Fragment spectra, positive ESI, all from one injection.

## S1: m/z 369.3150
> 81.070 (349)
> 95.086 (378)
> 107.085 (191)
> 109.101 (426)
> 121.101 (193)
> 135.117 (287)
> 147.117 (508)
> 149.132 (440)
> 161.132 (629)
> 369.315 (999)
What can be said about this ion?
Composition C26H41O+; not identified further. tR 276 s.
Peaks:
  81.070 C6H9+
  95.086 C7H11+
  107.085 C8H11+
  109.101 C8H13+
  121.101 C9H13+
  135.117 C10H15+
  147.117 C11H15+
  149.132 C11H17+
  161.132 C12H17+
  369.315 C26H41O+ (precursor)

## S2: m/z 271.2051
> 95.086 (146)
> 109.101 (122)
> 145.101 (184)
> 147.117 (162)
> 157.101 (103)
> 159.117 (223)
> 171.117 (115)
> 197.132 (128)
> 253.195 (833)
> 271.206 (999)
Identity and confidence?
Composition C19H27O+; not identified further. Likely class: Steroids and steroid derivatives. tR 276 s.
Peaks:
  95.086 C7H11+
  109.101 C8H13+
  145.101 C11H13+
  147.117 C11H15+
  157.101 C12H13+
  159.117 C12H15+
  171.117 C13H15+
  197.132 C15H17+
  253.195 C19H25+
  271.206 C19H27O+ (precursor)

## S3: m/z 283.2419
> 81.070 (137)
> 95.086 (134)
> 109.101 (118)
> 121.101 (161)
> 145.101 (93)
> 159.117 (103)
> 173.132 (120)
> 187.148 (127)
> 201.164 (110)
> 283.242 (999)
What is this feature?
Composition C21H31+; not identified further. tR 277 s.
Peaks:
  81.070 C6H9+
  95.086 C7H11+
  109.101 C8H13+
  121.101 C9H13+
  145.101 C11H13+
  159.117 C12H15+
  173.132 C13H17+
  187.148 C14H19+
  201.164 C15H21+
  283.242 C21H31+ (precursor)
Chance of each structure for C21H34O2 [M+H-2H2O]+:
  C=CC1CCC2C3C(O)CC4CC(O)CCC4(C)C3CCC12C 0.16
  C=CC1CCC2C3CCC4CC(O)CCC4(C)C3CC(O)C12C 0.09
  none of these 0.75

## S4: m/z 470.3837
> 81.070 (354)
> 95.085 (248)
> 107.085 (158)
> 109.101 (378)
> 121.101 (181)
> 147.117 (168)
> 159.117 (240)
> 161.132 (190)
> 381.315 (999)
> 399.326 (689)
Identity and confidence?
Ion formula probably C27H52NO5+. tR 277 s.
Peaks:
  81.070 C6H9+
  95.085 C7H11+
  107.085 C8H11+
  109.101 C8H13+
  121.101 C9H13+
  147.117 C11H15+
  159.117 C12H15+
  161.132 C12H17+
  381.315 C27H41O+
  399.326 C27H43O2+

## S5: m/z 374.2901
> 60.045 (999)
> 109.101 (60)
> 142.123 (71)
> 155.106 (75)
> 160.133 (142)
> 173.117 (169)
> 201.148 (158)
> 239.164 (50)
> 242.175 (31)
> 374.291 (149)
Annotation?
Composition C20H40NO5+; not identified further. tR 278 s.
Peaks:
  60.045 C2H6NO+
  109.101 C8H13+
  142.123 C8H16NO+
  155.106 C9H15O2+
  160.133 C8H18NO2+
  173.117 C9H17O3+
  201.148 C11H21O3+
  374.291 C20H40NO5+ (precursor)

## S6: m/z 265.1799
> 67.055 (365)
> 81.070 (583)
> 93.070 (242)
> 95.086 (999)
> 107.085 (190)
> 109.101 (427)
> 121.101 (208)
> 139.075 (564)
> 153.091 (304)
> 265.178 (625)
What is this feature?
Composition C16H25O3+; not identified further. tR 279 s.
Peaks:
  67.055 C5H7+
  81.070 C6H9+
  93.070 C7H9+
  95.086 C7H11+
  107.085 C8H11+
  109.101 C8H13+
  121.101 C9H13+
  139.075 C8H11O2+
  153.091 C9H13O2+
  265.178 C16H25O3+ (precursor)

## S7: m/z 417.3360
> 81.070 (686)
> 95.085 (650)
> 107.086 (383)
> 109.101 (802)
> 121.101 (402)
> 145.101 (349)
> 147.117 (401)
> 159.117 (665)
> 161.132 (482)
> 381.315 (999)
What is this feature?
Composition C27H45O3+; not identified further. tR 279 s.
Peaks:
  81.070 C6H9+
  95.085 C7H11+
  107.086 C8H11+
  109.101 C8H13+
  121.101 C9H13+
  145.101 C11H13+
  147.117 C11H15+
  159.117 C12H15+
  161.132 C12H17+
  381.315 C27H41O+

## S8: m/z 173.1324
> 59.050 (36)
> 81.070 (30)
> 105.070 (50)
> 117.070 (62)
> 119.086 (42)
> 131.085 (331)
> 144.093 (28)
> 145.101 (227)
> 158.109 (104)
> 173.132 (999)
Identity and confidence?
Composition C13H17+; not identified further. May be an in-source fragment. tR 279 s.
Peaks:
  81.070 C6H9+
  105.070 C8H9+
  117.070 C9H9+
  119.086 C9H11+
  131.085 C10H11+
  145.101 C11H13+
  158.109 C12H14+•
  173.132 C13H17+ (precursor)

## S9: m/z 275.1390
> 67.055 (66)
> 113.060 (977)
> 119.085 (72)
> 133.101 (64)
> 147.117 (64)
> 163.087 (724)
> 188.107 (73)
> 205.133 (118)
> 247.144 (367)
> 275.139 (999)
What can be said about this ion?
Ion C15H19N2O3+, likely [M+H]+ of C15H18N2O3; structure open. tR 282 s.
Peaks:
  67.055 C5H7+
  113.060 C6H9O2+
  119.085 C9H11+
  133.101 C10H13+
  147.117 C11H15+
  163.087 C9H11N2O+
  188.107 C12H14NO+
  205.133 C12H17N2O+
  247.144 C14H19N2O2+
  275.139 C15H19N2O3+ (precursor)

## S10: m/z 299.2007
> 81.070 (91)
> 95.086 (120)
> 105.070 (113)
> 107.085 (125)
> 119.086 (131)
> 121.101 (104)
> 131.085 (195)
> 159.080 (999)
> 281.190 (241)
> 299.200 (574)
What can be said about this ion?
Composition C20H27O2+; not identified further. tR 282 s.
Peaks:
  81.070 C6H9+
  95.086 C7H11+
  105.070 C8H9+
  107.085 C8H11+
  119.086 C9H11+
  121.101 C9H13+
  131.085 C10H11+
  159.080 C11H11O+
  281.190 C20H25O+
  299.200 C20H27O2+ (precursor)

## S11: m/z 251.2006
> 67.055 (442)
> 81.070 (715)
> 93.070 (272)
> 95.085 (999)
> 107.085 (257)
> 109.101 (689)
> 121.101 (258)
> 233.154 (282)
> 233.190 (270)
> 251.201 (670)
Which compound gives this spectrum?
Composition C16H27O2+; not identified further. Likely class: Fatty Acyls. tR 283 s.
Peaks:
  67.055 C5H7+
  81.070 C6H9+
  93.070 C7H9+
  95.085 C7H11+
  107.085 C8H11+
  109.101 C8H13+
  121.101 C9H13+
  233.190 C16H25O+
  251.201 C16H27O2+ (precursor)

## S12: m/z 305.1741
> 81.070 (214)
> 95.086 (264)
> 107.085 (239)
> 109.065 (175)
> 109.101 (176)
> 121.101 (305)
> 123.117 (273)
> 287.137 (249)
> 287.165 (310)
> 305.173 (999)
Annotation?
Ion formula probably C18H25O4+. tR 283 s.
Peaks:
  81.070 C6H9+
  95.086 C7H11+
  107.085 C8H11+
  109.065 C7H9O+
  109.101 C8H13+
  121.101 C9H13+
  123.117 C9H15+
  287.165 C18H23O3+
  305.173 C18H25O4+ (precursor)

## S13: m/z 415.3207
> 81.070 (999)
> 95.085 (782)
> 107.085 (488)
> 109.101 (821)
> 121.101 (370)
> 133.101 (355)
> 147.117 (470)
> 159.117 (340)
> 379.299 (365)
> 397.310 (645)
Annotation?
Composition C27H43O3+; not identified further. tR 284 s.
Peaks:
  81.070 C6H9+
  95.085 C7H11+
  107.085 C8H11+
  109.101 C8H13+
  121.101 C9H13+
  133.101 C10H13+
  147.117 C11H15+
  159.117 C12H15+
  379.299 C27H39O+
  397.310 C27H41O2+

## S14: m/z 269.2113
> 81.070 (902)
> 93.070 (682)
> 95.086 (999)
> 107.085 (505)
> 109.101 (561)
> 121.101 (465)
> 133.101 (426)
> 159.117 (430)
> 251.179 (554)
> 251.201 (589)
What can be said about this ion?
Ion formula probably C16H29O3+. tR 284 s.
Peaks:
  81.070 C6H9+
  93.070 C7H9+
  95.086 C7H11+
  107.085 C8H11+
  109.101 C8H13+
  121.101 C9H13+
  133.101 C10H13+
  251.201 C16H27O2+

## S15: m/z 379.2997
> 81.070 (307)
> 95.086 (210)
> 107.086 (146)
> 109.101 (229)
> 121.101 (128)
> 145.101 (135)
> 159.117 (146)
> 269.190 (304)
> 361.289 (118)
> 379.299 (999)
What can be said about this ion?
Ion formula probably C27H39O+. May be an in-source fragment of S13. tR 285 s.
Peaks:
  81.070 C6H9+
  95.086 C7H11+
  107.086 C8H11+
  109.101 C8H13+
  121.101 C9H13+
  145.101 C11H13+
  159.117 C12H15+
  269.190 C19H25O+
  361.289 C27H37+
  379.299 C27H39O+ (precursor)

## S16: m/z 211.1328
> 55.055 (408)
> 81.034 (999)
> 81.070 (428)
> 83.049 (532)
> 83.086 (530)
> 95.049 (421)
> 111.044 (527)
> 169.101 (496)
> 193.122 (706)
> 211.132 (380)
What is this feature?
Composition C12H19O3+; not identified further. tR 285 s.
Peaks:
  55.055 C4H7+
  81.034 C5H5O+
  81.070 C6H9+
  83.049 C5H7O+
  83.086 C6H11+
  95.049 C6H7O+
  111.044 C6H7O2+
  193.122 C12H17O2+
  211.132 C12H19O3+ (precursor)

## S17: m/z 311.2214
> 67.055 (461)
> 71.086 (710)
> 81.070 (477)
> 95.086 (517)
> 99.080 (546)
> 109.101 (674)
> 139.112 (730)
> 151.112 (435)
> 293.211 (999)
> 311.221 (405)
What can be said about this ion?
Composition C18H31O4+; not identified further. tR 286 s.
Peaks:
  67.055 C5H7+
  71.086 C5H11+
  81.070 C6H9+
  95.086 C7H11+
  99.080 C6H11O+
  109.101 C8H13+
  139.112 C9H15O+
  151.112 C10H15O+
  293.211 C18H29O3+
  311.221 C18H31O4+ (precursor)

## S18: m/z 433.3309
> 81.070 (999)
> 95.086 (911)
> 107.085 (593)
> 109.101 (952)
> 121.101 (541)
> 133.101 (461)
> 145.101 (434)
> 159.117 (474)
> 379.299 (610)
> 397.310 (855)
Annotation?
Composition C27H45O4+; not identified further. Likely class: Steroids and steroid derivatives. tR 286 s.
Peaks:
  81.070 C6H9+
  95.086 C7H11+
  107.085 C8H11+
  109.101 C8H13+
  121.101 C9H13+
  133.101 C10H13+
  145.101 C11H13+
  159.117 C12H15+
  379.299 C27H39O+
  397.310 C27H41O2+

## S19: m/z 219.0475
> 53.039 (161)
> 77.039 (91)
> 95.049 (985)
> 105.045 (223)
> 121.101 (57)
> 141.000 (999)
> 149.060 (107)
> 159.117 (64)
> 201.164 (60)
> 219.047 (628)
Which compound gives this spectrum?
Best structure, with high confidence: Diphenylsulfone, O=S(=O)(c1ccccc1)c1ccccc1 (C12H10O2S, [M+H]+). Likely class: Benzene and substituted derivatives. tR 287 s.
Peaks:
  53.039 C4H5+
  77.039 C6H5+ phenyl
  95.049 C6H7O+
  141.000 C6H5O2S+
  149.060 C9H9O2+
  219.047 C12H11O2S+ (precursor)
Chance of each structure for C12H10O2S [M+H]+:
  Diphenylsulfone, O=S(=O)(c1ccccc1)c1ccccc1 0.92
  none of these 0.08

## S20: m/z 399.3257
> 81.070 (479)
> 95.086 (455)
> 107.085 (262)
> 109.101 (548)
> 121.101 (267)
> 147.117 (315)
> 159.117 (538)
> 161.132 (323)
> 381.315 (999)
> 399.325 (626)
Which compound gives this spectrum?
Composition C27H43O2+; not identified further. tR 287 s.
Peaks:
  81.070 C6H9+
  95.086 C7H11+
  107.085 C8H11+
  109.101 C8H13+
  121.101 C9H13+
  147.117 C11H15+
  159.117 C12H15+
  161.132 C12H17+
  381.315 C27H41O+
  399.325 C27H43O2+ (precursor)

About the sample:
Source given for the study: environmental samples
Instrument: Q Exactive
Run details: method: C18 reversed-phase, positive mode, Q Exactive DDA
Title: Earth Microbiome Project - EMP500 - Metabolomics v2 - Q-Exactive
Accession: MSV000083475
